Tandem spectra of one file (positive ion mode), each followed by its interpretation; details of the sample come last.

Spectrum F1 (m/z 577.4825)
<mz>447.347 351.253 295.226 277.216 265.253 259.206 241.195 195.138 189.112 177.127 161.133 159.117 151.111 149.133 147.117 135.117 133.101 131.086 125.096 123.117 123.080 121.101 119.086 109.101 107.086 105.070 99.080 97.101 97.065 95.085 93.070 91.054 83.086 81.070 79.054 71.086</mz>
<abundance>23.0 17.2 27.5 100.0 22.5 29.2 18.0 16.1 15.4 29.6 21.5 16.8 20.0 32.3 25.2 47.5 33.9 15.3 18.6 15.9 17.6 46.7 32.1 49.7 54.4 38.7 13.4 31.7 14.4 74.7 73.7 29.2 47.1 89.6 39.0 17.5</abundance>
<ion>"C28H47O4+" "C21H35O4+" "C18H31O3+" "C18H29O2+" "C18H33O+" "C18H27O+" "C18H25+" "C12H19O2+" "C9H17O4+" "C12H17O+" "C12H17+" "C12H15+" "C10H15O+" "C11H17+" "C11H15+" "C10H15+" "C10H13+" "C10H11+" "C8H13O+" "C9H15+" "C8H11O+" "C9H13+" "C9H11+" "C8H13+" "C8H11+" "C8H9+" "C6H11O+" "C7H13+" "C6H9O+" "C7H11+" "C7H9+" "C7H7+" "C6H11+" "C6H9+" "C6H7+" "C5H11+"</ion>
ID: Precursor ion composition C36H65O5+; no structure assigned. RT = 12.3 min

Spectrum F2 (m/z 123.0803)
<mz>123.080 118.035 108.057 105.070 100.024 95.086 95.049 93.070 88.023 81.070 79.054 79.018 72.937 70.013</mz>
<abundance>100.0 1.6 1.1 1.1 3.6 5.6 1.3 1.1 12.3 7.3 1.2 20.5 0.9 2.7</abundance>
<ion>"C8H11O+ (precursor)" "" "" "C8H9+" "" "C7H11+" "C6H7O+" "C7H9+" "" "C6H9+" "C6H7+" "C5H3O+" "" ""</ion>
ID: Ion formula C8H11O+; adduct and structure open. May be an in-source fragment. Confidence 1.00. RT = 12.2 min

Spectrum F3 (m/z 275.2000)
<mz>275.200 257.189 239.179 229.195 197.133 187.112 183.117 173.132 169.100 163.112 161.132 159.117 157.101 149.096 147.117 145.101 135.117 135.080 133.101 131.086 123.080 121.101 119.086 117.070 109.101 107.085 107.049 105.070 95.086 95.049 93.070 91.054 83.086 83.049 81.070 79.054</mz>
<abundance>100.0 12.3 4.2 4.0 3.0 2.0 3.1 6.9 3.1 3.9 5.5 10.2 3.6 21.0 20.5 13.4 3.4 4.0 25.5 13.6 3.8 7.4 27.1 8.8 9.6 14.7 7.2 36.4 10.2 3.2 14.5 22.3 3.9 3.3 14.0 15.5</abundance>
<ion>"C18H27O2+ (precursor)" "C18H25O+" "C18H23+" "C17H25+" "C15H17+" "C13H15O+" "" "C13H17+" "" "C11H15O+" "C12H17+" "C12H15+" "C12H13+" "C10H13O+" "C11H15+" "C11H13+" "C10H15+" "C9H11O+" "C10H13+" "C10H11+" "C8H11O+" "C9H13+" "C9H11+" "C9H9+" "C8H13+" "C8H11+" "C7H7O+" "C8H9+" "C7H11+" "C6H7O+" "C7H9+" "C7H7+" "C6H11+" "C5H7O+" "C6H9+" "C6H7+"</ion>
ID: Ion formula C18H27O2+; adduct and structure open. Likely class: Fatty Acyls. Confidence 1.00. RT = 12.2 min

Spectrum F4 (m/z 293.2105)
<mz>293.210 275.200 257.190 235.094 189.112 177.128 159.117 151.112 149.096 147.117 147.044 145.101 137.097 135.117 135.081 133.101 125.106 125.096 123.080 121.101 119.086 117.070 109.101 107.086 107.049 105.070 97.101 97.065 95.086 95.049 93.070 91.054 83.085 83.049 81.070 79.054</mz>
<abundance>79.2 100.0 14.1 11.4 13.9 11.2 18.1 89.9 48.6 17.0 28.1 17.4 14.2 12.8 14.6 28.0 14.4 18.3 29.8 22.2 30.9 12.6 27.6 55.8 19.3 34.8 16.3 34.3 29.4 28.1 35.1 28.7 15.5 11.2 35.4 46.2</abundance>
<ion>"C18H29O3+ (precursor)" "C18H27O2+" "C18H25O+" "" "" "C12H17O+" "C12H15+" "C10H15O+" "C10H13O+" "C11H15+" "C9H7O2+" "C11H13+" "C9H13O+" "C10H15+" "C9H11O+" "C10H13+" "" "C8H13O+" "C8H11O+" "C9H13+" "C9H11+" "C9H9+" "C8H13+" "C8H11+" "C7H7O+" "C8H9+" "C7H13+" "C6H9O+" "C7H11+" "C6H7O+" "C7H9+" "C7H7+" "C6H11+" "C5H7O+" "C6H9+" "C6H7+"</ion>
ID: Ion formula C18H29O3+; adduct and structure open. Likely class: Fatty Acyls. Confidence 1.00. RT = 12.2 min

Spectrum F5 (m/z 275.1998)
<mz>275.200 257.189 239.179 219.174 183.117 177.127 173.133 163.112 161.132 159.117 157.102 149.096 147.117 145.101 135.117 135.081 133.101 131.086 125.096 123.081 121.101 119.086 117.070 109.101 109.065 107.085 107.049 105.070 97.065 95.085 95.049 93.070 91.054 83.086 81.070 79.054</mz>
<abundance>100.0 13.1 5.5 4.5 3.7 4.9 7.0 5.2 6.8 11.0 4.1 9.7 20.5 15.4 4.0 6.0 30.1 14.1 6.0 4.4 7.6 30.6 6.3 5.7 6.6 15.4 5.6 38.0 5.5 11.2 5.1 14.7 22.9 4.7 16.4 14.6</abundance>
<ion>"C18H27O2+ (precursor)" "C18H25O+" "C18H23+" "C15H23O+" "" "C12H17O+" "C13H17+" "C11H15O+" "C12H17+" "C12H15+" "C12H13+" "C10H13O+" "C11H15+" "C11H13+" "C10H15+" "C9H11O+" "C10H13+" "C10H11+" "C8H13O+" "C8H11O+" "C9H13+" "C9H11+" "C9H9+" "C8H13+" "C7H9O+" "C8H11+" "C7H7O+" "C8H9+" "C6H9O+" "C7H11+" "C6H7O+" "C7H9+" "C7H7+" "C6H11+" "C6H9+" "C6H7+"</ion>
ID: Ion formula C18H27O2+; adduct and structure open. Likely class: Fatty Acyls. May be an in-source fragment. Confidence 1.00. RT = 12.1 min

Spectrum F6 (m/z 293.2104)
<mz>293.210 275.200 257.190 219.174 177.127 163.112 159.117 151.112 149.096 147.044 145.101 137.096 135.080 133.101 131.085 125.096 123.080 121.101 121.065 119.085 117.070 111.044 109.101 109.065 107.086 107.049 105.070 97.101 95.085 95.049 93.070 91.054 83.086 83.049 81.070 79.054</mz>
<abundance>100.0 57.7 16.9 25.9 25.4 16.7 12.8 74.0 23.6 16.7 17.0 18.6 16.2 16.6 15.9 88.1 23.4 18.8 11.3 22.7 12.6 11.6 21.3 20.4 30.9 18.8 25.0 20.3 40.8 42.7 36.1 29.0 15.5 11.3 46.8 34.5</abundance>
<ion>"C18H29O3+ (precursor)" "C18H27O2+" "C18H25O+" "C15H23O+" "C12H17O+" "C11H15O+" "C12H15+" "C10H15O+" "C10H13O+" "C9H7O2+" "C11H13+" "C9H13O+" "C9H11O+" "C10H13+" "C10H11+" "C8H13O+" "C8H11O+" "C9H13+" "C8H9O+" "C9H11+" "C9H9+" "C6H7O2+" "C8H13+" "C7H9O+" "C8H11+" "C7H7O+" "C8H9+" "C7H13+" "C7H11+" "C6H7O+" "C7H9+" "C7H7+" "C6H11+" "C5H7O+" "C6H9+" "C6H7+"</ion>
ID: Ion formula C18H29O3+; adduct and structure open. Likely class: Fatty Acyls. Confidence 1.00. RT = 12.1 min

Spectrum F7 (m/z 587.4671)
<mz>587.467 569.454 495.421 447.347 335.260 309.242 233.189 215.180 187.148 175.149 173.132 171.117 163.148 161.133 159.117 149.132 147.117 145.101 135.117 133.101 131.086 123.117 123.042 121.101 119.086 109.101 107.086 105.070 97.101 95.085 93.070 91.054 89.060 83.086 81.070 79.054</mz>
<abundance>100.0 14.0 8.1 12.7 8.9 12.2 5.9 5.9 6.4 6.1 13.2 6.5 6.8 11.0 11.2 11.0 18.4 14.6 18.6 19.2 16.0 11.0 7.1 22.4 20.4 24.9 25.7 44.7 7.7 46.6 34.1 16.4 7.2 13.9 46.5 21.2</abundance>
<ion>"C37H63O5+ (precursor)" "" "" "" "" "C19H33O3+" "C16H25O+" "C16H23+" "C14H19+" "C13H19+" "C13H17+" "C13H15+" "C12H19+" "C12H17+" "C12H15+" "C11H17+" "C11H15+" "C11H13+" "C10H15+" "C10H13+" "C10H11+" "C9H15+" "" "C9H13+" "C9H11+" "C8H13+" "C8H11+" "C8H9+" "C7H13+" "C7H11+" "C7H9+" "C7H7+" "" "C6H11+" "C6H9+" "C6H7+"</ion>
ID: Level 3: related to DG 36:6, with -C2H2 (-26.0157 Da). Ion C37H63O5+, neutral C37H62O5. Probably C2H2 fewer; the site is not known. The scaffold is a hypothesis. RT = 12.1 min

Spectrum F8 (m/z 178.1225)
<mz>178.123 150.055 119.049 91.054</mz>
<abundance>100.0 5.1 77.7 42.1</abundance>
<ion>"C11H16NO+ (precursor)" "" "C8H7O+" "C7H7+"</ion>
ID: Ion formula C11H16NO+; adduct and structure open. Confidence 1.00. RT = 12.3 min.
Structure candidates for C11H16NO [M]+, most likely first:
- [(E)-2-(4-hydroxyphenyl)ethenyl]-trimethylazanium, C[N+](C)(C)C=Cc1ccc(O)cc1 12%
- trimethyl(phenacyl)azanium, C[N+](C)(C)CC(=O)c1ccccc1 10%
- trimethyl-(4-methylbenzoyl)azanium, Cc1ccc(C(=O)[N+](C)(C)C)cc1 6%
- (2-formylphenyl)methyl-trimethylazanium, C[N+](C)(C)Cc1ccccc1C=O 5%
- other 67%

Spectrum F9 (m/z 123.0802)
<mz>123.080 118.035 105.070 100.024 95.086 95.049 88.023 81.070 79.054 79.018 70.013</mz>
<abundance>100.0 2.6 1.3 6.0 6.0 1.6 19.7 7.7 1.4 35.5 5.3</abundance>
<ion>"C8H11O+ (precursor)" "" "" "" "C7H11+" "C6H7O+" "" "C6H9+" "" "C5H3O+" ""</ion>
ID: C8H11O+; most likely C8H10O as [M+H]+. No structure assigned. Confidence 1.00. RT = 12.1 min.
Structure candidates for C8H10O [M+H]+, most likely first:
- 4-Ethylphenol, CCc1ccc(O)cc1 13%
- 1-Phenylethanol, CC(O)c1ccccc1 5%
- 2-Methylbenzyl alcohol, Cc1ccccc1CO 4%
- 2,6-Xylenol, Cc1cccc(C)c1O 3%
- other 75%

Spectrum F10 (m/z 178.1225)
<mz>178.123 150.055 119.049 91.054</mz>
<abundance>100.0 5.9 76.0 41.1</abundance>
<ion>"C11H16NO+ (precursor)" "" "C8H7O+" "C7H7+"</ion>
ID: Ion formula C11H16NO+; adduct and structure open. Confidence 1.00. RT = 12.1 min.
Structure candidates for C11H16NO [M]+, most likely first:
- [(E)-2-(4-hydroxyphenyl)ethenyl]-trimethylazanium, C[N+](C)(C)C=Cc1ccc(O)cc1 12%
- trimethyl(phenacyl)azanium, C[N+](C)(C)CC(=O)c1ccccc1 10%
- trimethyl-(4-methylbenzoyl)azanium, Cc1ccc(C(=O)[N+](C)(C)C)cc1 6%
- (2-formylphenyl)methyl-trimethylazanium, C[N+](C)(C)Cc1ccccc1C=O 5%
- other 67%

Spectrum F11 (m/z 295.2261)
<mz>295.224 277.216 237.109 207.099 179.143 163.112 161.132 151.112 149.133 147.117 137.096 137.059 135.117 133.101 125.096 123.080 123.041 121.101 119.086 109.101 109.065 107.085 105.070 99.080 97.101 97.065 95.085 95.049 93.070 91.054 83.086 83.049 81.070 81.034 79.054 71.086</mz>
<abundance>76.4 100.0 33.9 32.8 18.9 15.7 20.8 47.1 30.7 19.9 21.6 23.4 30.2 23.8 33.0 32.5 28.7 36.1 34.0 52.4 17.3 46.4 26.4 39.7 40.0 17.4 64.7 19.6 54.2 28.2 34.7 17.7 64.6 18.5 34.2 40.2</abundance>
<ion>"C18H31O3+ (precursor)" "C18H29O2+" "" "" "C12H19O+" "C11H15O+" "C12H17+" "C10H15O+" "C11H17+" "C11H15+" "C9H13O+" "C8H9O2+" "C10H15+" "C10H13+" "C8H13O+" "C8H11O+" "" "C9H13+" "C9H11+" "C8H13+" "C7H9O+" "C8H11+" "C8H9+" "C6H11O+" "C7H13+" "C6H9O+" "C7H11+" "C6H7O+" "C7H9+" "C7H7+" "C6H11+" "C5H7O+" "C6H9+" "C5H5O+" "C6H7+" "C5H11+"</ion>
ID: Ion formula C18H31O3+; adduct and structure open. Confidence 1.00. RT = 12.0 min

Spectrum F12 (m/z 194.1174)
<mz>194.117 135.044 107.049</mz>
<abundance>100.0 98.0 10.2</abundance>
<ion>"C11H16NO2+ (precursor)" "C8H7O2+" "C7H7O+"</ion>
ID: Ion formula C11H16NO2+; adduct and structure open. Confidence 0.99. RT = 12.2 min

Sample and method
Sample origin: Solanum lycopersicum
Acquired on: Q Exactive
Preparation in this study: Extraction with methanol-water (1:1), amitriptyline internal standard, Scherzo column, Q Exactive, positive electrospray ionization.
Extract: methanol-water (1:1)
Method: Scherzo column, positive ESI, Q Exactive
Material: Seedling
Time: 2 days post planting
Project: Tomato Endophyte Positive Mode
